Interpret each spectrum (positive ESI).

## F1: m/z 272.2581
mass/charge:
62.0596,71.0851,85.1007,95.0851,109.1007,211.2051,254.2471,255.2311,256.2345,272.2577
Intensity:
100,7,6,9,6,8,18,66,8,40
Fragments are those of a N-acylethanolamine. Mass fits NAE 14:0, C16H33NO2, as [M+H]+. tR 9.7 min.
Assigned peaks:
62.0596 C2H8NO+
71.0851 C5H11+
85.1007 C6H13+
95.0851 C7H11+
109.1007 C8H13+
211.2051 C14H27O+
254.2471 C16H32NO+
255.2311 C16H31O2+
272.2577 C16H34NO2+ (precursor)

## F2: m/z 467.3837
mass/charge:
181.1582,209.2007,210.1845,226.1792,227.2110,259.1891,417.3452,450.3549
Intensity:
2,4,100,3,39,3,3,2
Ion formula C27H51N2O4+; adduct and structure open. Confidence 0.98. tR 9.7 min.
Assigned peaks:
209.2007 C13H25N2+
210.1845 C13H24NO+
227.2110 C13H27N2O+

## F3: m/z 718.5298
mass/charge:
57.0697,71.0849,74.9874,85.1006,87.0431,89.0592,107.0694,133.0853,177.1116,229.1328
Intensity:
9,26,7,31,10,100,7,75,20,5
Likely formula C35H72O13 ([M+NH4]+, ion C35H76NO13+). Class: Organooxygen compounds. Confidence 0.94. tR 9.7 min.
Possible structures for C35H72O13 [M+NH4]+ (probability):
CCCCCCCCCCCOCCOCCOCCOCCOCCOCCOCCOCCOCCOCCOCCOCCO (48%)
none of these (52%)
Assigned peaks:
57.0697 C4H9+
71.0849 C5H11+
85.1006 C6H13+
87.0431 C4H7O2+
89.0592 C4H9O2+
107.0694 C4H11O3+
133.0853 C6H13O3+
177.1116 C8H17O4+

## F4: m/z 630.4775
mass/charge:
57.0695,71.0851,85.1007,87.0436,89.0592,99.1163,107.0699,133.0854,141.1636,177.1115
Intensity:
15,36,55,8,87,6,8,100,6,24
Ion formula C31H68NO11+; adduct and structure open. Class: Organooxygen compounds. Confidence 1.00. tR 9.7 min.
Assigned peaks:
57.0695 C4H9+
71.0851 C5H11+
85.1007 C6H13+
87.0436 C4H7O2+
89.0592 C4H9O2+
99.1163 C7H15+
107.0699 C4H11O3+
133.0854 C6H13O3+
141.1636 C10H21+
177.1115 C8H17O4+

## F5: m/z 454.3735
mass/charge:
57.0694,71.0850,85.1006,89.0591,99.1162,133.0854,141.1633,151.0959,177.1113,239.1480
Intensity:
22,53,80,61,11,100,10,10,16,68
Likely formula C23H48O7 ([M+NH4]+, ion C23H52NO7+). Class: Organooxygen compounds. Confidence 0.97. tR 9.8 min.
Possible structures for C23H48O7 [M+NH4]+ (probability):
CCCCCCCCCCOCC(C)OCCOCCOCCOCCOCCO (in silico) (17%)
none of these (83%)
Assigned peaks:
57.0694 C4H9+
71.0850 C5H11+
85.1006 C6H13+
89.0591 C4H9O2+
99.1162 C7H15+
133.0854 C6H13O3+
141.1633 C10H21+
151.0959 C6H15O4+
177.1113 C8H17O4+
239.1480 C10H23O6+

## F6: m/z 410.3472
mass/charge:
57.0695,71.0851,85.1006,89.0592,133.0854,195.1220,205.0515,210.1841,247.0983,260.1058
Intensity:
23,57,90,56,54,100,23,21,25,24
Ion formula C21H48NO6+; adduct and structure open. Class: Organooxygen compounds. Confidence 0.98. tR 9.9 min.
Assigned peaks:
57.0695 C4H9+
71.0851 C5H11+
85.1006 C6H13+
195.1220 C8H19O5+
210.1841 C13H24NO+

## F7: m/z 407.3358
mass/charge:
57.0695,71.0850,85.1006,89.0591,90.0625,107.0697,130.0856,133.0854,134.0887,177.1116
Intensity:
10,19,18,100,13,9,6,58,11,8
Formula C22H46O6, ion [M+H]+. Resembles Laureth-5 (CCCCCCCCCCCCOCCOCCOCCOCCOCCO) but not peak for peak; possibly an isomer. The spectrum does not place double bonds or branches. tR 10.3 min.
Assigned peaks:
57.0695 C4H9+
71.0850 C5H11+
85.1006 C6H13+

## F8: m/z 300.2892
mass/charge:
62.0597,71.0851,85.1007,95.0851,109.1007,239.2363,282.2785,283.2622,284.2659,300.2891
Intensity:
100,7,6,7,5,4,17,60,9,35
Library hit: Palmitoylethanolamide; C18H37NO2; [M+H]+; CCCCCCCCCCCCCCCC(=O)NCCO. In shorthand, NAE 16:0. Chain isomers are possible. Class: Organic acids and derivatives > Carboximidic acids and derivatives. tR 10.4 min.
Assigned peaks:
62.0597 C2H8NO+
71.0851 C5H11+
85.1007 C6H13+
95.0851 C7H11+
109.1007 C8H13+
282.2785 C18H36NO+
283.2622 C18H35O2+
300.2891 C18H38NO2+ (precursor)

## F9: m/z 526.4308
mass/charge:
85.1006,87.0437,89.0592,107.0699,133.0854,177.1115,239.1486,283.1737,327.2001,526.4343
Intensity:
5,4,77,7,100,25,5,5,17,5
Likely formula C27H56O8 ([M+NH4]+, ion C27H60NO8+). Class: Organooxygen compounds. Confidence 0.97. tR 10.5 min.
Possible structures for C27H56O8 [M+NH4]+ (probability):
CCCCCCCCCCCCCOCCOCCOCCOCCOCCOCCOCCO (19%)
CCCCCCCCCCCC(C)OCCOCCOCCOCCOCCOCCOCCO (in silico) (10%)
none of these (71%)
Assigned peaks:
85.1006 C6H13+
87.0437 C4H7O2+
107.0699 C4H11O3+
239.1486 C10H23O6+
283.1737 C12H27O7+
327.2001 C14H31O8+
526.4343 C27H60NO8+ (precursor)

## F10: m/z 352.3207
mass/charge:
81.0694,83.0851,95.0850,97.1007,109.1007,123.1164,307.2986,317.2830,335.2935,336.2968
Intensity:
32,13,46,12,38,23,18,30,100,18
Ion formula C22H42NO2+; adduct and structure open. Confidence 0.99. tR 10.5 min.
Assigned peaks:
81.0694 C6H9+
83.0851 C6H11+
95.0850 C7H11+
97.1007 C7H13+
109.1007 C8H13+
123.1164 C9H15+
307.2986 C21H39O+
317.2830 C22H37O+
335.2935 C22H39O2+

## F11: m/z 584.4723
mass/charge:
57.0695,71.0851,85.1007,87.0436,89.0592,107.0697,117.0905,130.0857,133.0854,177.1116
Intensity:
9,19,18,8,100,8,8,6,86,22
Ion formula C30H66NO9+; adduct and structure open. Class: Organooxygen compounds. Confidence 0.97. tR 10.8 min.
Assigned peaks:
57.0695 C4H9+
71.0851 C5H11+
85.1007 C6H13+
87.0436 C4H7O2+
89.0592 C4H9O2+
107.0697 C4H11O3+
117.0905 C6H13O2+
133.0854 C6H13O3+
177.1116 C8H17O4+

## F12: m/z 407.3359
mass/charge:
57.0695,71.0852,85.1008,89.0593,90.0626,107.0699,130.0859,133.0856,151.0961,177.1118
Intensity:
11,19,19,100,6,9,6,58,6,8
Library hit: Laureth-5; C22H46O6; [M+H]+; CCCCCCCCCCCCOCCOCCOCCOCCOCCO. Branching and double-bond position are not determined by this spectrum. tR 10.9 min.
Assigned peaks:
57.0695 C4H9+
71.0852 C5H11+
85.1008 C6H13+
151.0961 C6H15O4+

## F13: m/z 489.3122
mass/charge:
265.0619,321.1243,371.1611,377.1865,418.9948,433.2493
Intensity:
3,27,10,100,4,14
Likely formula C29H45O4P ([M+H]+, ion C29H46O4P+). Confidence 0.92. tR 11.5 min.
Possible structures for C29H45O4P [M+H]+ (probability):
bis(2,4-ditert-butylphenyl) methyl phosphate, COP(=O)(Oc1ccc(C(C)(C)C)cc1C(C)(C)C)Oc1ccc(C(C)(C)C)cc1C(C)(C)C (37%)
none of these (63%)
Assigned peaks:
321.1243 C17H22O4P+
377.1865 C21H30O4P+
433.2493 C25H38O4P+

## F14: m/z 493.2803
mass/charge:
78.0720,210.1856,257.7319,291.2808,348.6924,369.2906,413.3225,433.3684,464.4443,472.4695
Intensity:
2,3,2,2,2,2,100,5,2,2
Unassigned. tR 11.7 min.

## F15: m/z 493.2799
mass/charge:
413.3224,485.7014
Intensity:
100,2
Unassigned. tR 11.8 min.

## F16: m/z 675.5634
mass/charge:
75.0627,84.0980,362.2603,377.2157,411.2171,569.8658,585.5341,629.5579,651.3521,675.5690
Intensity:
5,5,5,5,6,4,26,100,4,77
Unknown. tR 12.3 min.

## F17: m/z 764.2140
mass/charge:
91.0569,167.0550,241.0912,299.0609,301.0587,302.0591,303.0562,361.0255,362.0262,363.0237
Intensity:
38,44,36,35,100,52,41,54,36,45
Unassigned. tR 12.7 min.

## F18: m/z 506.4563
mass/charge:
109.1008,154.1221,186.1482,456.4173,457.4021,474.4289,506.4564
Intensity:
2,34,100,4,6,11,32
Ion formula C32H60NO3+; adduct and structure open. Confidence 0.99. tR 13.2 min.
Assigned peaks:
154.1221 C9H16NO+
186.1482 C10H20NO2+
457.4021 C31H53O2+
474.4289 C31H56NO2+
506.4564 C32H60NO3+ (precursor)

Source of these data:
Mass spectrometer: Q Exactive
Run type: blank
Dataset: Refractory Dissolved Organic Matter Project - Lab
